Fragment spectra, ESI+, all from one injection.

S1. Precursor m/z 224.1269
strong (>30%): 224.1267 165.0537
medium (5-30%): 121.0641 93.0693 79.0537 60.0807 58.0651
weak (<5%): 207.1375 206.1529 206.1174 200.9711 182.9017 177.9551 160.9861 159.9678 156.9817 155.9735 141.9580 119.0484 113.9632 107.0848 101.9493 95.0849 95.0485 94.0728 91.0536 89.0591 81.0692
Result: Composition C12H18NO3+; not identified further. RT = 494 s.
Annotated peaks: 58.0651: C3H8N+ | 60.0807: C3H10N+ | 79.0537: C6H7+ | 93.0693: C7H9+ | 119.0484: C8H7O+ | 121.0641: C8H9O+ | 165.0537: C9H9O3+ | 224.1267: precursor

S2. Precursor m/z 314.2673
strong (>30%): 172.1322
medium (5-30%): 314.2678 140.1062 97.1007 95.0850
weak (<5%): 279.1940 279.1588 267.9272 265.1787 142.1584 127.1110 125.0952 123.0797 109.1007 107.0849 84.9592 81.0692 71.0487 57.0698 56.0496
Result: Composition C18H36NO3+; not identified further. RT = 496 s.
Annotated peaks: 95.0850: C7H11+ | 97.1007: C7H13+ | 140.1062: C8H14NO+ | 172.1322: C9H18NO2+ | 314.2678: precursor

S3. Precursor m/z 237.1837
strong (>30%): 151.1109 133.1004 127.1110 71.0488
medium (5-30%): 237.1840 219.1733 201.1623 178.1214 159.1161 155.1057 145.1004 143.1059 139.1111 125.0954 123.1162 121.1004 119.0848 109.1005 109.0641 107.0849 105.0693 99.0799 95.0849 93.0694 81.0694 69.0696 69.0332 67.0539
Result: Composition C15H25O2+; not identified further. RT = 496 s.
Annotated peaks: 67.0539: C5H7+ | 69.0332: C4H5O+ | 69.0696: C5H9+ | 71.0488: C4H7O+ | 81.0694: C6H9+ | 93.0694: C7H9+ | 95.0849: C7H11+ | 99.0799: C6H11O+ | 105.0693: C8H9+ | 107.0849: C8H11+ | 109.0641: C7H9O+ | 109.1005: C8H13+ | 119.0848: C9H11+ | 121.1004: C9H13+ | 123.1162: C9H15+ | 125.0954: C8H13O+ | 127.1110: C8H15O+ | 133.1004: C10H13+ | 139.1111: C9H15O+ | 143.1059: C8H15O2+ | 151.1109: C10H15O+ | 155.1057: C9H15O2+ | 159.1161: C12H15+ | 201.1623: C15H21+ | 219.1733: C15H23O+ | 237.1840: precursor

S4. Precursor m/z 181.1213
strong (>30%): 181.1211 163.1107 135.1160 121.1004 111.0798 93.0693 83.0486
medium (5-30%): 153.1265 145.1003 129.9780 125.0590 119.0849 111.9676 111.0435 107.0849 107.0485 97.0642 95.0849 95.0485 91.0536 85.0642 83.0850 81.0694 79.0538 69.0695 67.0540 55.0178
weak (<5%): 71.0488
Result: Composition C11H17O2+; not identified further. RT = 499 s.
Annotated peaks: 55.0178: C3H3O+ | 67.0540: C5H7+ | 69.0695: C5H9+ | 71.0488: C4H7O+ | 79.0538: C6H7+ | 81.0694: C6H9+ | 83.0486: C5H7O+ | 83.0850: C6H11+ | 85.0642: C5H9O+ | 91.0536: C7H7+ | 93.0693: C7H9+ | 95.0485: C6H7O+ | 95.0849: C7H11+ | 97.0642: C6H9O+ | 107.0485: C7H7O+ | 107.0849: C8H11+ | 111.0435: C6H7O2+ | 111.0798: C7H11O+ | 119.0849: C9H11+ | 121.1004: C9H13+ | 125.0590: C7H9O2+ | 135.1160: C10H15+ | 145.1003: C11H13+ | 153.1265: C10H17O+ | 163.1107: C11H15O+ | 181.1211: precursor

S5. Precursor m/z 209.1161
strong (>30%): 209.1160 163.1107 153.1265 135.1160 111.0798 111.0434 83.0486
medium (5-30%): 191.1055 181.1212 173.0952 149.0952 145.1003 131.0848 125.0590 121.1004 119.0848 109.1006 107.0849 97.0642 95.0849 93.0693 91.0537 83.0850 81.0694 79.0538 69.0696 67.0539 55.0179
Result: Composition C12H17O3+; not identified further. RT = 499 s.
Annotated peaks: 55.0179: C3H3O+ | 67.0539: C5H7+ | 69.0696: C5H9+ | 79.0538: C6H7+ | 81.0694: C6H9+ | 83.0486: C5H7O+ | 83.0850: C6H11+ | 91.0537: C7H7+ | 93.0693: C7H9+ | 95.0849: C7H11+ | 97.0642: C6H9O+ | 107.0849: C8H11+ | 109.1006: C8H13+ | 111.0434: C6H7O2+ | 111.0798: C7H11O+ | 119.0848: C9H11+ | 121.1004: C9H13+ | 125.0590: C7H9O2+ | 131.0848: C10H11+ | 135.1160: C10H15+ | 145.1003: C11H13+ | 149.0952: C10H13O+ | 153.1265: C10H17O+ | 163.1107: C11H15O+ | 173.0952: C12H13O+ | 181.1212: C11H17O2+ | 191.1055: C12H15O2+ | 209.1160: precursor

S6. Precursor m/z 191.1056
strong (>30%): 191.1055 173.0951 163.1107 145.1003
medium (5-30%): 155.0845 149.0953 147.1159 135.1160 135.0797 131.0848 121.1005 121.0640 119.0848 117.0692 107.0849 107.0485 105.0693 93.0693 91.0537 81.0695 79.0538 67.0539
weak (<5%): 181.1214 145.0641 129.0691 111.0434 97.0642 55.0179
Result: Composition C12H15O2+; not identified further. RT = 499 s.
Annotated peaks: 55.0179: C3H3O+ | 67.0539: C5H7+ | 79.0538: C6H7+ | 81.0695: C6H9+ | 91.0537: C7H7+ | 93.0693: C7H9+ | 97.0642: C6H9O+ | 105.0693: C8H9+ | 107.0485: C7H7O+ | 107.0849: C8H11+ | 111.0434: C6H7O2+ | 117.0692: C9H9+ | 119.0848: C9H11+ | 121.0640: C8H9O+ | 121.1005: C9H13+ | 129.0691: C10H9+ | 131.0848: C10H11+ | 135.0797: C9H11O+ | 135.1160: C10H15+ | 145.1003: C11H13+ | 147.1159: C11H15+ | 149.0953: C10H13O+ | 155.0845: C12H11+ | 163.1107: C11H15O+ | 173.0951: C12H13O+ | 191.1055: precursor

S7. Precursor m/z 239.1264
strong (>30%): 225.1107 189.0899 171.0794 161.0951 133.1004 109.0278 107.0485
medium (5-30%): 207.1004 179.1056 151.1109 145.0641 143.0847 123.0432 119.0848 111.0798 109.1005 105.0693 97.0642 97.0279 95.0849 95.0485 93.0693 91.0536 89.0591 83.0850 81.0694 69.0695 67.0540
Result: Ion C13H19O4+, likely [M+H]+ of C13H18O4; structure open. RT = 499 s.
Annotated peaks: 67.0540: C5H7+ | 69.0695: C5H9+ | 81.0694: C6H9+ | 83.0850: C6H11+ | 89.0591: C4H9O2+ | 91.0536: C7H7+ | 93.0693: C7H9+ | 95.0485: C6H7O+ | 95.0849: C7H11+ | 97.0279: C5H5O2+ | 97.0642: C6H9O+ | 105.0693: C8H9+ | 107.0485: C7H7O+ | 109.0278: C6H5O2+ | 109.1005: C8H13+ | 111.0798: C7H11O+ | 119.0848: C9H11+ | 123.0432: C7H7O2+ | 133.1004: C10H13+ | 143.0847: C11H11+ | 145.0641: C10H9O+ | 151.1109: C10H15O+ | 161.0951: C11H13O+ | 171.0794: C12H11O+ | 179.1056: C11H15O2+ | 189.0899: C12H13O2+ | 207.1004: C12H15O3+ | 225.1107: C12H17O4+

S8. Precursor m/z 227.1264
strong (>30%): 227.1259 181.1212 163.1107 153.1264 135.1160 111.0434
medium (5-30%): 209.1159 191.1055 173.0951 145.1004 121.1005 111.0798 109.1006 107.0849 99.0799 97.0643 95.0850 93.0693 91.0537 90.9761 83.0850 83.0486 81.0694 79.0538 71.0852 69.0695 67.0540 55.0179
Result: Composition C12H19O4+; not identified further. RT = 499 s.
Annotated peaks: 55.0179: C3H3O+ | 67.0540: C5H7+ | 69.0695: C5H9+ | 71.0852: C5H11+ | 79.0538: C6H7+ | 81.0694: C6H9+ | 83.0486: C5H7O+ | 83.0850: C6H11+ | 91.0537: C7H7+ | 93.0693: C7H9+ | 95.0850: C7H11+ | 97.0643: C6H9O+ | 99.0799: C6H11O+ | 107.0849: C8H11+ | 109.1006: C8H13+ | 111.0434: C6H7O2+ | 111.0798: C7H11O+ | 121.1005: C9H13+ | 135.1160: C10H15+ | 145.1004: C11H13+ | 153.1264: C10H17O+ | 163.1107: C11H15O+ | 173.0951: C12H13O+ | 181.1212: C11H17O2+ | 191.1055: C12H15O2+ | 209.1159: C12H17O3+ | 227.1259: precursor

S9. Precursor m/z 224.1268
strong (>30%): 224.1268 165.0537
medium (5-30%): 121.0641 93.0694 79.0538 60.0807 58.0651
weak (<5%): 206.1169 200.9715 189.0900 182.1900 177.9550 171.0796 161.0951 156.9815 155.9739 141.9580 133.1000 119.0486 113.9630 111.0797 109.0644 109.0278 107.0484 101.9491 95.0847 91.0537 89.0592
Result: Composition C12H18NO3+; not identified further. RT = 500 s.
Annotated peaks: 58.0651: C3H8N+ | 60.0807: C3H10N+ | 79.0538: C6H7+ | 91.0537: C7H7+ | 93.0694: C7H9+ | 109.0278: C6H5O2+ | 119.0486: C8H7O+ | 121.0641: C8H9O+ | 165.0537: C9H9O3+ | 224.1268: precursor

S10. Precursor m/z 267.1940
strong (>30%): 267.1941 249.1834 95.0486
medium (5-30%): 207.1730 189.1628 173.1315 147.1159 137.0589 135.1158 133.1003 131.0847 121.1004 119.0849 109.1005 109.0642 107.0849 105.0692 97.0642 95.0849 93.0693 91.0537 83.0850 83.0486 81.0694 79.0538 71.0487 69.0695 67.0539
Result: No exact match. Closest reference: FA 18:2;O3 ([M+H-2H2O]+ 293.2111), shifted by -26.0157 (-C2H2). Ion formula C16H27O3+. The formula is firmer than the structure. RT = 501 s.
Annotated peaks: 67.0539: C5H7+ | 69.0695: C5H9+ | 71.0487: C4H7O+ | 79.0538: C6H7+ | 81.0694: C6H9+ | 83.0486: C5H7O+ | 83.0850: C6H11+ | 91.0537: C7H7+ | 93.0693: C7H9+ | 95.0486: C6H7O+ | 95.0849: C7H11+ | 97.0642: C6H9O+ | 105.0692: C8H9+ | 107.0849: C8H11+ | 109.0642: C7H9O+ | 109.1005: C8H13+ | 119.0849: C9H11+ | 121.1004: C9H13+ | 131.0847: C10H11+ | 133.1003: C10H13+ | 135.1158: C10H15+ | 147.1159: C11H15+ | 173.1315: C13H17+ | 249.1834: C16H25O2+ | 267.1941: precursor

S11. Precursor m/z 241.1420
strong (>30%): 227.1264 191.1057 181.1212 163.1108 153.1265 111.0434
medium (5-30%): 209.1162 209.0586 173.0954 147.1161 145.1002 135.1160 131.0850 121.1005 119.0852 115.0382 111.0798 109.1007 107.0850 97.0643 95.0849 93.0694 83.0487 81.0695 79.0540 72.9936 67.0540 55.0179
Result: Composition C13H21O4+; not identified further. RT = 501 s.
Annotated peaks: 55.0179: C3H3O+ | 67.0540: C5H7+ | 79.0540: C6H7+ | 81.0695: C6H9+ | 83.0487: C5H7O+ | 93.0694: C7H9+ | 95.0849: C7H11+ | 97.0643: C6H9O+ | 107.0850: C8H11+ | 109.1007: C8H13+ | 111.0434: C6H7O2+ | 111.0798: C7H11O+ | 115.0382: C5H7O3+ | 119.0852: C9H11+ | 121.1005: C9H13+ | 131.0850: C10H11+ | 135.1160: C10H15+ | 145.1002: C11H13+ | 147.1161: C11H15+ | 153.1265: C10H17O+ | 163.1108: C11H15O+ | 173.0954: C12H13O+ | 181.1212: C11H17O2+ | 191.1057: C12H15O2+ | 209.1162: C12H17O3+ | 227.1264: C12H19O4+

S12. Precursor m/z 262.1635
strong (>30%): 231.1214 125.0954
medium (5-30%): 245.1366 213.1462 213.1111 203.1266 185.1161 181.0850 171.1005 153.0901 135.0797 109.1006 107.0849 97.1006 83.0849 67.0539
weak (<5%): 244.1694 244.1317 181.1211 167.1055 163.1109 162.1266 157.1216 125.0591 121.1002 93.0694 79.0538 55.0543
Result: Ion C12H24NO5+, likely [M+NH4]+ of C12H20O5; structure open. RT = 501 s.
Candidates for C12H20O5 [M+NH4]+, with the chance of each: COC(=O)CCCCCCCC(=O)C(=O)OC (in silico) (0.10) | something else (0.90)
Annotated peaks: 67.0539: C5H7+ | 83.0849: C6H11+ | 97.1006: C7H13+ | 107.0849: C8H11+ | 109.1006: C8H13+ | 125.0954: C8H13O+ | 135.0797: C9H11O+ | 153.0901: C9H13O2+ | 171.1005: C9H15O3+ | 181.0850: C10H13O3+ | 185.1161: C10H17O3+ | 203.1266: C10H19O4+ | 213.1111: C11H17O4+ | 231.1214: C11H19O5+ | 245.1366: C12H21O5+

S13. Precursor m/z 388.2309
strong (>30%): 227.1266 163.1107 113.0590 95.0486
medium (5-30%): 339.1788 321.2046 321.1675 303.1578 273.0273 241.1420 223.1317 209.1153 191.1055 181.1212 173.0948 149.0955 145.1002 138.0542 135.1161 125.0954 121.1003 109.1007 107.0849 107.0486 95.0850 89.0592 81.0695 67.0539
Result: Composition C19H34NO7+; not identified further. RT = 502 s.
Annotated peaks: 67.0539: C5H7+ | 81.0695: C6H9+ | 89.0592: C4H9O2+ | 95.0486: C6H7O+ | 95.0850: C7H11+ | 107.0486: C7H7O+ | 107.0849: C8H11+ | 109.1007: C8H13+ | 113.0590: C6H9O2+ | 121.1003: C9H13+ | 125.0954: C8H13O+ | 135.1161: C10H15+ | 145.1002: C11H13+ | 149.0955: C10H13O+ | 163.1107: C11H15O+ | 173.0948: C12H13O+ | 181.1212: C11H17O2+ | 191.1055: C12H15O2+ | 209.1153: C12H17O3+ | 223.1317: C13H19O3+ | 227.1266: C12H19O4+ | 241.1420: C13H21O4+ | 303.1578: C18H23O4+ | 321.1675: C18H25O5+ | 339.1788: C18H27O6+

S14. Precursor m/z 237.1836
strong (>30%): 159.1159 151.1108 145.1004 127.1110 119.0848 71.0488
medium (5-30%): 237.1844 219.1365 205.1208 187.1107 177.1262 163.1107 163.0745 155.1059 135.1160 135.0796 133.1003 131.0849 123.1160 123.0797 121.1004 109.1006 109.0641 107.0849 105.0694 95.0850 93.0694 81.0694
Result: Composition C15H25O2+; not identified further. RT = 502 s.
Annotated peaks: 71.0488: C4H7O+ | 81.0694: C6H9+ | 93.0694: C7H9+ | 95.0850: C7H11+ | 105.0694: C8H9+ | 107.0849: C8H11+ | 109.0641: C7H9O+ | 109.1006: C8H13+ | 119.0848: C9H11+ | 121.1004: C9H13+ | 123.0797: C8H11O+ | 123.1160: C9H15+ | 127.1110: C8H15O+ | 133.1003: C10H13+ | 135.0796: C9H11O+ | 135.1160: C10H15+ | 151.1108: C10H15O+ | 155.1059: C9H15O2+ | 159.1159: C12H15+ | 163.1107: C11H15O+ | 177.1262: C12H17O+ | 237.1844: precursor

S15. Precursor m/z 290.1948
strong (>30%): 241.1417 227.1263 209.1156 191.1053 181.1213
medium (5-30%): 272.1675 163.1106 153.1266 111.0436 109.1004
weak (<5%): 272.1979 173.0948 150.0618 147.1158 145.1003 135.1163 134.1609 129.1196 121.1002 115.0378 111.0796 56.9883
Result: Ion C14H28NO5+, likely [M+NH4]+ of C14H24O5; structure open. RT = 503 s.
Annotated peaks: 109.1004: C8H13+ | 111.0436: C6H7O2+ | 153.1266: C10H17O+ | 163.1106: C11H15O+ | 181.1213: C11H17O2+ | 191.1053: C12H15O2+ | 209.1156: C12H17O3+ | 227.1263: C12H19O4+ | 241.1417: C13H21O4+

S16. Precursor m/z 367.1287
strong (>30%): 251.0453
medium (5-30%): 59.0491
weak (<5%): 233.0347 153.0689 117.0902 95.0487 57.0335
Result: Ion C18H24O6P+, likely [M+H]+ of C18H23O6P; structure open. Class: Organic phosphoric acids and derivatives. RT = 503 s.
Annotated peaks: 59.0491: C3H7O+ | 251.0453: C12H12O4P+

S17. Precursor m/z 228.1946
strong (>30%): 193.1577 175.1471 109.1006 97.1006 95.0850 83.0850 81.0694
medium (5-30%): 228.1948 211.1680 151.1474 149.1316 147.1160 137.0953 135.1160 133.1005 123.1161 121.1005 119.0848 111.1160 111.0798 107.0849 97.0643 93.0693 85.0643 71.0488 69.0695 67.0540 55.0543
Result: Composition C13H26NO2+; not identified further. Class: Fatty Acyls. RT = 503 s.
Annotated peaks: 55.0543: C4H7+ | 67.0540: C5H7+ | 69.0695: C5H9+ | 71.0488: C4H7O+ | 81.0694: C6H9+ | 83.0850: C6H11+ | 85.0643: C5H9O+ | 93.0693: C7H9+ | 95.0850: C7H11+ | 97.0643: C6H9O+ | 97.1006: C7H13+ | 107.0849: C8H11+ | 109.1006: C8H13+ | 111.0798: C7H11O+ | 111.1160: C8H15+ | 119.0848: C9H11+ | 121.1005: C9H13+ | 123.1161: C9H15+ | 133.1005: C10H13+ | 135.1160: C10H15+ | 147.1160: C11H15+ | 149.1316: C11H17+ | 151.1474: C11H19+ | 175.1471: C13H19+ | 193.1577: C13H21O+ | 211.1680: C13H23O2+ | 228.1948: precursor

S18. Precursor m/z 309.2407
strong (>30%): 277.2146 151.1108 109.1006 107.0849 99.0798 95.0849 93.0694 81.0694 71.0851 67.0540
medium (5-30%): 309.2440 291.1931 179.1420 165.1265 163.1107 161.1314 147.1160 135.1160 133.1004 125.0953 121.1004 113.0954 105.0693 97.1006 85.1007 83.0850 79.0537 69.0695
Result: Composition C19H33O3+; not identified further. RT = 504 s.
Annotated peaks: 67.0540: C5H7+ | 69.0695: C5H9+ | 71.0851: C5H11+ | 79.0537: C6H7+ | 81.0694: C6H9+ | 83.0850: C6H11+ | 85.1007: C6H13+ | 93.0694: C7H9+ | 95.0849: C7H11+ | 97.1006: C7H13+ | 99.0798: C6H11O+ | 105.0693: C8H9+ | 107.0849: C8H11+ | 109.1006: C8H13+ | 113.0954: C7H13O+ | 121.1004: C9H13+ | 125.0953: C8H13O+ | 133.1004: C10H13+ | 135.1160: C10H15+ | 147.1160: C11H15+ | 151.1108: C10H15O+ | 161.1314: C12H17+ | 163.1107: C11H15O+ | 165.1265: C11H17O+ | 179.1420: C12H19O+ | 277.2146: C18H29O2+ | 309.2440: precursor

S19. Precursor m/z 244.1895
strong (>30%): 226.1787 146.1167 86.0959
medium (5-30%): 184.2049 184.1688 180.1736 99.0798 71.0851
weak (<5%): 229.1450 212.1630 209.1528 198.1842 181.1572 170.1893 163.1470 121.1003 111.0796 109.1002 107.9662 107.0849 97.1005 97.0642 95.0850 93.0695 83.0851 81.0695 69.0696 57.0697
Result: Ion C13H26NO3+, likely [M+H]+ of C13H25NO3; structure open. Class: Carboxylic acids and derivatives. RT = 504 s.
Annotated peaks: 71.0851: C5H11+ | 86.0959: C5H12N+ | 99.0798: C6H11O+ | 146.1167: C7H16NO2+ | 163.1470: C12H19+ | 180.1736: C12H22N+ | 184.1688: C11H22NO+ | 226.1787: C13H24NO2+

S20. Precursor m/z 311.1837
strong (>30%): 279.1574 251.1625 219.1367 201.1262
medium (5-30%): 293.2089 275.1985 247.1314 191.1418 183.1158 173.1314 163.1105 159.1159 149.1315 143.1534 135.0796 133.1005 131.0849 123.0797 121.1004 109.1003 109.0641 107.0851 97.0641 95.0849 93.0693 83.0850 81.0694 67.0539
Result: Ion C17H27O5+, likely [M+H]+ of C17H26O5; structure open. RT = 505 s.
Annotated peaks: 67.0539: C5H7+ | 81.0694: C6H9+ | 83.0850: C6H11+ | 93.0693: C7H9+ | 95.0849: C7H11+ | 97.0641: C6H9O+ | 107.0851: C8H11+ | 109.0641: C7H9O+ | 109.1003: C8H13+ | 121.1004: C9H13+ | 123.0797: C8H11O+ | 131.0849: C10H11+ | 133.1005: C10H13+ | 135.0796: C9H11O+ | 149.1315: C11H17+ | 159.1159: C12H15+ | 163.1105: C11H15O+ | 173.1314: C13H17+ | 183.1158: C14H15+ | 191.1418: C13H19O+ | 201.1262: C14H17O+ | 219.1367: C14H19O2+ | 247.1314: C15H19O3+ | 251.1625: C15H23O3+ | 279.1574: C16H23O4+

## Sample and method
Source given for the study: environmental samples
Study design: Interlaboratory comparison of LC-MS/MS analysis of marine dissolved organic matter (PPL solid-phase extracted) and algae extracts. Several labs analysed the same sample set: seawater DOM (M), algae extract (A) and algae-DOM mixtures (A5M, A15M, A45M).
Run details: extract: PPL solid-phase extraction; method: laboratory 30; material: algae extract
Data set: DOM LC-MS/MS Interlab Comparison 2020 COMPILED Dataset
